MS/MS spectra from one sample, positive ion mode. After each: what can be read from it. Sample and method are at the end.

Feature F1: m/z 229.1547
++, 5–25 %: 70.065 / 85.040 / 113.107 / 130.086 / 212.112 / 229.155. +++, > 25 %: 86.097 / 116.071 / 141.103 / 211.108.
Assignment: Ion C11H21N2O3+, likely [M+H]+ of C11H20N2O3; structure open. Retention 1.4 min.
Peaks: 229.155 C11H21N2O3+ precursor; 141.103 C7H13N2O+ (C4H8O2 lost); 130.086 C6H12NO2+ (C5H9NO lost); 116.071 C5H10NO2+ (C6H11NO lost); 113.107 C6H13N2+ (C5H8O3 lost); 86.097 C5H12N+ (C6H9NO3 lost); 85.040 C3H5N2O+ (C8H16O2 lost); 70.065 C4H8N+ (C7H13NO3 lost)

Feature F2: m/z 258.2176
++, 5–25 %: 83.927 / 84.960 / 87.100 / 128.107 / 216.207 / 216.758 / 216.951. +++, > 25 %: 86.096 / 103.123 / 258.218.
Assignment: Ion C13H28N3O2+, likely [M+H]+ of C13H27N3O2; structure open. Likely class: Carboxylic acids and derivatives. Retention 1.4 min.
Peaks: 258.218 C13H28N3O2+ precursor; 216.207 C11H26N3O+ (C2H2O lost); 128.107 C7H14NO+ (C6H14N2O lost); 103.123 C5H15N2+ (C8H13NO2 lost); 86.096 C5H12N+ (C8H16N2O2 lost)
Ranked candidates for C13H27N3O2 [M+H]+: CC(=O)NC(CC(C)C)C(=O)NCCCCCN (in silico) 0.10; CCC(C)C(NC(C)=O)C(=O)NCCCCCN (in silico) 0.08; not listed 0.82

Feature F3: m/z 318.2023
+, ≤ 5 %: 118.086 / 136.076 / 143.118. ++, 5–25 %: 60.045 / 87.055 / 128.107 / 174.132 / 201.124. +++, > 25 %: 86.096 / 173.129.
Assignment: Ion C14H28N3O5+, likely [M+H]+ of C14H27N3O5; structure open. Likely class: Carboxylic acids and derivatives. Retention 2.0 min.
Peaks: 201.124 C9H17N2O3+ (C5H11NO2 lost); 173.129 C8H17N2O2+ (C6H11NO3 lost); 128.107 C7H14NO+ (C7H14N2O4 lost); 118.086 C5H12NO2+; 87.055 C3H7N2O+; 86.096 C5H12N+; 60.045 C2H6NO+
Ranked candidates for C14H27N3O5 [M+H]+: Ser-Ile-Val, CCC(C)C(NC(=O)C(N)CO)C(=O)NC(C(=O)O)C(C)C 0.35; Ser-Leu-Val, CC(C)CC(NC(=O)C(N)CO)C(=O)NC(C(=O)O)C(C)C 0.11; not listed 0.54

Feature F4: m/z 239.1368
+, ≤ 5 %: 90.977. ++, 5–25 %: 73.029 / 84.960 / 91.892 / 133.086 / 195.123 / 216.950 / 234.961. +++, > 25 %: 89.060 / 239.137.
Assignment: Ion C10H20N2NaO3+, likely [M+Na]+ of C10H20N2O3; structure open. Likely class: Carboxylic acids and derivatives. This ion alone may not settle the call. Retention 2.1 min.
Peaks: 239.137 C10H20N2NaO3+ precursor; 133.086 C6H13O3+ (C4H7N2Na lost); 89.060 C4H9O2+ (C6H11N2NaO lost); 73.029 C3H5O2+ (C7H15N2NaO lost)

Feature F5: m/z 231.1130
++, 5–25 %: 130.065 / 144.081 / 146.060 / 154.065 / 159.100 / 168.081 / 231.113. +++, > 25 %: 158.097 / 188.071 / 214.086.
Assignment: Level 2: Tetrahydroharman-3-carboxylic acid | C13H14N2O2 | [M+H]+ | C1(C(=O)O)Cc2c([nH]c3ccccc23)C(C)N1 Stereochemistry is not determined. Compound class: Alkaloids and derivatives / Harmala alkaloids. Retention 2.2 min.
Peaks: 231.113 C13H15N2O2+ precursor; 214.086 C13H12NO2+ (NH3 lost); 188.071 C11H10NO2+ (C2H5N lost); 168.081 C12H10N+ (CH5NO2 lost); 158.097 C11H12N+ (C2H3NO2 lost); 154.065 C11H8N+ (C2H7NO2 lost); 146.060 C9H8NO+ (C4H7NO lost); 144.081 C10H10N+ (C3H5NO2 lost); 130.065 C9H8N+ indolylmethyl (quinolinium)

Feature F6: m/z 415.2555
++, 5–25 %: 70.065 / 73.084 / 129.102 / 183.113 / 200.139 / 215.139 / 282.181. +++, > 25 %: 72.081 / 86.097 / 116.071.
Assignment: Ion C19H35N4O6+, likely [M+H]+ of C19H34N4O6; structure open. Likely class: Polypeptides. Retention 2.2 min.
Peaks: 282.181 C14H24N3O3+ (C5H11NO3 lost); 215.139 C10H19N2O3+; 200.139 C9H18N3O2+; 183.113 C9H15N2O2+; 129.102 C6H13N2O+; 116.071 C5H10NO2+; 86.097 C5H12N+; 72.081 C4H10N+; 70.065 C4H8N+
Ranked candidates for C19H34N4O6 [M+H]+: CCC(C)C(N)C(=O)NC(CO)C(=O)NC(C(=O)N1CCCC1C(=O)O)C(C)C (in silico) 0.16; not listed 0.84

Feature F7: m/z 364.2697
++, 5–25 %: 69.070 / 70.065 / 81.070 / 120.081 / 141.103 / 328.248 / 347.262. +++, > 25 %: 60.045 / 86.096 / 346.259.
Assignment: Ion C18H38NO6+, likely [M+H]+ of C18H37NO6; structure open. Likely class: Pyrrolidines. Retention 2.2 min.
Peaks: 346.259 C18H36NO5+ (H2O lost); 328.248 C18H34NO4+ (2 H2O lost); 120.081 C8H10N+; 86.096 C5H12N+; 81.070 C6H9+; 70.065 C4H8N+; 69.070 C5H9+; 60.045 C2H6NO+
Ranked candidates for C18H37NO6 [M+H]+: OCCCC(O)CCCCCCCCC(O)C1NC(CO)C(O)C1O 0.39; COC1NC(C(O)CCCCCCCCC(O)CCCO)C(O)C1O 0.12; OCCCCC(O)CCCCCCCC(O)C1NC(CO)C(O)C1O (in silico) 0.03; not listed 0.46

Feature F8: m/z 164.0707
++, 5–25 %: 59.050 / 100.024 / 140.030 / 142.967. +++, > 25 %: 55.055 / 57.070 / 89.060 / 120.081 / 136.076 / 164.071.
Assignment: Ion formula C9H10NO2+; adduct and structure open. Retention 2.7 min.
Peaks: 164.071 C9H10NO2+ precursor; 136.076 C8H10NO+ (CO lost); 120.081 C8H10N+ (CO2 lost); 59.050 C3H7O+ (C6H3NO lost); 55.055 C4H7+ (C5H3NO2 lost)

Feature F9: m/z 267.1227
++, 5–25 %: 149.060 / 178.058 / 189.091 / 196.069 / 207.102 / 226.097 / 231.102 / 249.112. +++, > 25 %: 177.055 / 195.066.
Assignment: Ion formula C14H19O5+; adduct and structure open. Retention 2.9 min.
Peaks: 249.112 C14H17O4+ (H2O lost); 231.102 C14H15O3+ (2 H2O lost); 207.102 C12H15O3+ (C2H4O2 lost); 195.066 C10H11O4+ (C4H8O lost); 189.091 C12H13O2+ (C2H6O3 lost); 177.055 C10H9O3+ (C4H10O2 lost); 149.060 C9H9O2+ (C5H10O3 lost)

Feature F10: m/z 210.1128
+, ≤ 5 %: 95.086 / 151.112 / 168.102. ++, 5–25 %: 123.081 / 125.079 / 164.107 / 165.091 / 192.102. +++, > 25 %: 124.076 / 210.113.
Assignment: Ion C11H16NO3+, likely [M+H]+ of C11H15NO3; structure open. Retention 2.9 min.
Peaks: 210.113 C11H16NO3+ precursor; 192.102 C11H14NO2+ (H2O lost); 168.102 C9H14NO2+ (C2H2O lost); 165.091 C10H13O2+ (CH3NO lost); 164.107 C10H14NO+ (CH2O2 lost); 151.112 C10H15O+ (CHNO2 lost); 124.076 C7H10NO+ (C4H6O2 lost); 123.081 C8H11O+ (C3H5NO2 lost); 95.086 C7H11+ (C4H5NO3 lost)

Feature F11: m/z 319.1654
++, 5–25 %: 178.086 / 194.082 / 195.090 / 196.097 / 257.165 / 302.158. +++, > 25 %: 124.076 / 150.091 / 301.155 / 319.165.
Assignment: Ion formula C17H23N2O4+; adduct and structure open. Retention 2.9 min.
Peaks: 319.165 C17H23N2O4+ precursor; 301.155 C17H21N2O3+ (H2O lost); 257.165 C16H21N2O+ (CH2O3 lost); 196.097 C10H14NO3+ (C7H9NO lost); 195.090 C10H13NO3+•; 194.082 C10H12NO3+ (C7H11NO lost); 178.086 C10H12NO2+ (C7H11NO2 lost); 150.091 C9H12NO+ (C8H11NO3 lost); 124.076 C7H10NO+ (C10H13NO3 lost)

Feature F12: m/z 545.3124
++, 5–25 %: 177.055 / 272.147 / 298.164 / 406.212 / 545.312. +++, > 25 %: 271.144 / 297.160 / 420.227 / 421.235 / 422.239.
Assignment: Not annotated. Retention 3.5 min.

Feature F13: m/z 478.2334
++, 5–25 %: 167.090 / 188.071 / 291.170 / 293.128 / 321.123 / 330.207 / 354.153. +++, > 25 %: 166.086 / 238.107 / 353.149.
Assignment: Unknown. Retention 4.2 min.

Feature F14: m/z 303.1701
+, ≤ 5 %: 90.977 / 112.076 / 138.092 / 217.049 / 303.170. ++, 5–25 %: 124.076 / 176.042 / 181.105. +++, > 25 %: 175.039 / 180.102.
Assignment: Tentative composition C17H23N2O3+. Retention 4.2 min.
Peaks: 303.170 C17H23N2O3+ precursor; 180.102 C10H14NO2+ (C7H9NO lost); 175.039 C10H7O3+ (C7H16N2 lost); 124.076 C7H10NO+ (C10H13NO2 lost)
Ranked candidates for C17H19NO3 [M+NH4]+: Piperine, O=C(C=CC=Cc1ccc2c(c1)OCO2)N1CCCCC1 0.21; not listed 0.79

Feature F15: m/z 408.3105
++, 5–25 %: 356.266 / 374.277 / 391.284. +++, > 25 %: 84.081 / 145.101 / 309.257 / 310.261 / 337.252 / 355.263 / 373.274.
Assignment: Ion formula C24H42NO4+; adduct and structure open. Likely class: Steroids and steroid derivatives. Retention 4.7 min.
Peaks: 391.284 C24H39O4+ (NH3 lost); 373.274 C24H37O3+ (H2O + NH3 lost); 355.263 C24H35O2+ (2 H2O + NH3 lost); 337.252 C24H33O+ (H9NO3 lost); 309.257 C23H33+ (CH9NO4 lost); 145.101 C11H13+

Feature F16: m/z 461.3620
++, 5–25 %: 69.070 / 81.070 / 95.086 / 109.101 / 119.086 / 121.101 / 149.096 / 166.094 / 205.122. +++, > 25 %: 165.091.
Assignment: Ion formula C29H49O4+; adduct and structure open. Likely class: Prenol lipids. Retention 5.2 min.
Peaks: 205.122 C13H17O2+; 165.091 C10H13O2+; 149.096 C10H13O+; 121.101 C9H13+; 119.086 C9H11+; 109.101 C8H13+; 95.086 C7H11+; 81.070 C6H9+; 69.070 C5H9+

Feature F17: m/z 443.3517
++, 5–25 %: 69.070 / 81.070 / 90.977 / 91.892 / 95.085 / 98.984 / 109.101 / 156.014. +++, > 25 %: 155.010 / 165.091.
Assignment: Ion formula C29H47O3+; adduct and structure open. Retention 5.2 min.
Peaks: 165.091 C10H13O2+; 109.101 C8H13+; 95.085 C7H11+; 81.070 C6H9+; 69.070 C5H9+

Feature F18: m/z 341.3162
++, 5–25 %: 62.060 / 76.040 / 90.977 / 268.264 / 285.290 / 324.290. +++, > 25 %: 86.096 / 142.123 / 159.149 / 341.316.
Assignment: Ion C20H41N2O2+, likely [M+H]+ of C20H40N2O2; structure open. Retention 5.3 min.
Peaks: 341.316 C20H41N2O2+ precursor; 324.290 C20H38NO2+ (NH3 lost); 285.290 C17H37N2O+ (C3H4O lost); 268.264 C17H34NO+ (C3H7NO lost); 159.149 C8H19N2O+ (C12H22O lost); 142.123 C8H16NO+ (C12H25NO lost); 86.096 C5H12N+; 76.040 C2H6NO2+; 62.060 C2H8NO+
Ranked candidates for C20H40N2O2 [M+H]+: CCCCCCCCCCCC(=O)NCCCCCNC(=O)CC (in silico) 0.13; not listed 0.87

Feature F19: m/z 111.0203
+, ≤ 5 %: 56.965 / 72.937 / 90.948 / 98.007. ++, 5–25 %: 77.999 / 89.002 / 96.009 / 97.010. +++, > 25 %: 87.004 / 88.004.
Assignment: No annotation. Retention 5.5 min.

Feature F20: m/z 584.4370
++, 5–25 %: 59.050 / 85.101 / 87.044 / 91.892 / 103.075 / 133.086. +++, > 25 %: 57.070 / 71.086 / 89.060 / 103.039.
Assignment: Ion C29H62NO10+, likely [M+NH4]+ of C29H58O10; structure open. Likely class: Carboxylic acids and derivatives. Retention 6.0 min.
Peaks: 133.086 C6H13O3+; 103.075 C5H11O2+; 103.039 C4H7O3+; 89.060 C4H9O2+; 87.044 C4H7O2+; 85.101 C6H13+; 71.086 C5H11+; 59.050 C3H7O+; 57.070 C4H9+
Ranked candidates for C29H58O10 [M+NH4]+: CCCCCCCCCCCCCOCCOCCOCCOCCOCCOCCOCCOCC(=O)O 0.50; not listed 0.50

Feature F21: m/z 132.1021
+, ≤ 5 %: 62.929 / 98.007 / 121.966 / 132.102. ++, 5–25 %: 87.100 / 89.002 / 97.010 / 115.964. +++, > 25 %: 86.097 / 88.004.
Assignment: Ion C6H14NO2+, likely [M+H]+ of C6H13NO2; structure open. Likely class: Carboxylic acids and derivatives. Retention 6.2 min.
Peaks: 132.102 C6H14NO2+ precursor; 86.097 C5H12N+ (CH2O2 lost)
Ranked candidates for C6H13NO2 [M+H]+: Leucine, CC(C)CC(N)C(=O)O 0.13; Isoleucine, CCC(C)C(N)C(=O)O 0.06; Norleucine, CCCCC(N)C(=O)O 0.04; not listed 0.77

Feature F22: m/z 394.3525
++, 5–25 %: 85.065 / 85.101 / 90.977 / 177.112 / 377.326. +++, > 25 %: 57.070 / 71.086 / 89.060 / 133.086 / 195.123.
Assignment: Ion C21H48NO5+, likely [M+NH4]+ of C21H44O5; structure open. Likely class: Organooxygen compounds. Retention 6.2 min.
Peaks: 377.326 C21H45O5+ (NH3 lost); 195.123 C8H19O5+ (C13H29N lost); 85.101 C6H13+; 85.065 C5H9O+; 71.086 C5H11+; 57.070 C4H9+
Ranked candidates for C21H44O5 [M+NH4]+: 2-[2-[2-(2-tridecoxyethoxy)ethoxy]ethoxy]ethanol, CCCCCCCCCCCCCOCCOCCOCCOCCO 0.30; 2-[2-[2-[2-(11-methyldodecoxy)ethoxy]ethoxy]ethoxy]ethanol, CC(C)CCCCCCCCCCOCCOCCOCCOCCO 0.05; not listed 0.65

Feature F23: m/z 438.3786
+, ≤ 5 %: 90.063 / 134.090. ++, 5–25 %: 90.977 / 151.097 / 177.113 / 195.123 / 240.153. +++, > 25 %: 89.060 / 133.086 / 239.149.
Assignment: Ion C23H52NO6+, likely [M+NH4]+ of C23H48O6; structure open. Likely class: Organooxygen compounds. Retention 6.4 min.
Peaks: 239.149 C10H23O6+ (C13H29N lost); 195.123 C8H19O5+; 151.097 C6H15O4+
Ranked candidates for C23H48O6 [M+NH4]+: 2-[2-[2-[2-(2-tridecoxyethoxy)ethoxy]ethoxy]ethoxy]ethanol, CCCCCCCCCCCCCOCCOCCOCCOCCOCCO 0.13; CCCCCCCCCCCC(C)OCCOCCOCCOCCOCCO (in silico) 0.08; CCCCCCCC(CCCCC)OCCOCCOCCOCCOCCO 0.03; not listed 0.76

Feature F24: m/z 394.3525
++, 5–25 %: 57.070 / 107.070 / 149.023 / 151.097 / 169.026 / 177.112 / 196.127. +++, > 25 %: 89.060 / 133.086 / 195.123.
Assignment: Ion C21H48NO5+, likely [M+NH4]+ of C21H44O5; structure open. Likely class: Organooxygen compounds. Retention 6.6 min.
Peaks: 195.123 C8H19O5+ (C13H29N lost); 151.097 C6H15O4+; 107.070 C4H11O3+; 57.070 C4H9+
Ranked candidates for C21H44O5 [M+NH4]+: 2-[2-[2-(2-tridecoxyethoxy)ethoxy]ethoxy]ethanol, CCCCCCCCCCCCCOCCOCCOCCOCCO 0.13; 2-[2-[2-(2-tridecan-7-yloxyethoxy)ethoxy]ethoxy]ethanol, CCCCCCC(CCCCCC)OCCOCCOCCOCCO 0.06; CCCCCCCCCCCC(C)OCCOCCOCCOCCO (in silico) 0.04; not listed 0.77

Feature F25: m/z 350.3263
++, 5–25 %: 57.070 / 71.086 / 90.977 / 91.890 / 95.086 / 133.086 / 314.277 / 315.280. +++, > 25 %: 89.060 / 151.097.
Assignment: Ion C19H44NO4+, likely [M+NH4]+ of C19H40O4; structure open. Likely class: Organooxygen compounds. Retention 6.6 min.
Peaks: 151.097 C6H15O4+ (C13H29N lost); 95.086 C7H11+; 71.086 C5H11+; 57.070 C4H9+
Ranked candidates for C19H40O4 [M+NH4]+: 2-[2-(2-tridecoxyethoxy)ethoxy]ethanol, CCCCCCCCCCCCCOCCOCCOCCO 0.50; 2-[2-(2-tridecan-2-yloxyethoxy)ethoxy]ethanol, CCCCCCCCCCCC(C)OCCOCCOCCO 0.09; not listed 0.41

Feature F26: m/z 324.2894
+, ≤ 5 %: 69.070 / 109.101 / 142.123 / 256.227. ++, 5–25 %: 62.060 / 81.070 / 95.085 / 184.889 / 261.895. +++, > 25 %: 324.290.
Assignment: Level 3: NAE 18:2 | C20H37NO2 | [M+H]+. Retention 6.7 min.
Peaks: 324.290 C20H38NO2+ precursor; 256.227 C15H30NO2+ (C5H8 lost); 142.123 C8H16NO+ (C12H22O lost); 109.101 C8H13+; 95.085 C7H11+; 81.070 C6H9+; 69.070 C5H9+; 62.060 C2H8NO+

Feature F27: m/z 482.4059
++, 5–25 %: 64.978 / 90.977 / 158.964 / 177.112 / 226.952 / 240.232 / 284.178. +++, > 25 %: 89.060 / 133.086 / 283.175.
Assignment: Ion formula C25H56NO7+; adduct and structure open. Likely class: Organooxygen compounds. Retention 6.7 min.
Peaks: 283.175 C12H27O7+ (C13H29N lost); 240.232 C15H30NO+

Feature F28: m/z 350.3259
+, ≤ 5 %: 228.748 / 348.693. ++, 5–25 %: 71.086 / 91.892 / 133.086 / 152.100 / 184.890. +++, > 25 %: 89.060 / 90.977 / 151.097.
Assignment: Ion C19H44NO4+, likely [M+NH4]+ of C19H40O4; structure open. Likely class: Organooxygen compounds. Retention 6.8 min.
Peaks: 151.097 C6H15O4+ (C13H29N lost); 71.086 C5H11+
Ranked candidates for C19H40O4 [M+NH4]+: 2-[2-(2-tridecoxyethoxy)ethoxy]ethanol, CCCCCCCCCCCCCOCCOCCOCCO 0.50; 2-[2-(2-tridecan-2-yloxyethoxy)ethoxy]ethanol, CCCCCCCCCCCC(C)OCCOCCOCCO 0.09; not listed 0.41

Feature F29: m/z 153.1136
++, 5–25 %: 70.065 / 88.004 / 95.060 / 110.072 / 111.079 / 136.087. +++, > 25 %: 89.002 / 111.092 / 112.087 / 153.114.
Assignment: Ion formula C7H13N4+; adduct and structure open. Retention 6.9 min.
Peaks: 153.114 C7H13N4+ precursor; 136.087 C7H10N3+ (NH3 lost); 112.087 C5H10N3+ (C2H3N lost); 111.092 C6H11N2+ (CH2N2 lost); 110.072 C5H8N3+ (C2H5N lost); 95.060 C5H7N2+ (C2H6N2 lost); 70.065 C4H8N+ (C3H5N3 lost)

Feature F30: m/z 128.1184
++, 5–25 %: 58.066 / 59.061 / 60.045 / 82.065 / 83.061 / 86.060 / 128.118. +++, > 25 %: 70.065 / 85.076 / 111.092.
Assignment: Ion formula C6H14N3+; adduct and structure open. Retention 6.9 min.
Peaks: 128.118 C6H14N3+ precursor; 111.092 C6H11N2+ (NH3 lost); 85.076 C4H9N2+ (C2H5N lost); 83.061 C4H7N2+ (C2H7N lost); 82.065 C5H8N+ (CH6N2 lost); 70.065 C4H8N+ (C2H6N2 lost); 59.061 C2H7N2+ (C4H7N lost); 58.066 C3H8N+ (C3H6N2 lost)
Ranked candidates for C6H13N3 [M+H]+: 2-(2-methyl-4,5-dihydroimidazol-1-yl)ethanamine, CC1=NCCN1CCN 0.10; not listed 0.90

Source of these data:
Organism: Homo sapiens
Mass spectrometer: Q Exactive
Preparation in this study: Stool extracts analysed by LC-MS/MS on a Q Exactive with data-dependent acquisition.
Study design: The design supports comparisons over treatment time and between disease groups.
Time: week 2
Clinical group: Crohn's disease
Material: feces
Title: Untargeted Metabolomics Samples UCSD
Repository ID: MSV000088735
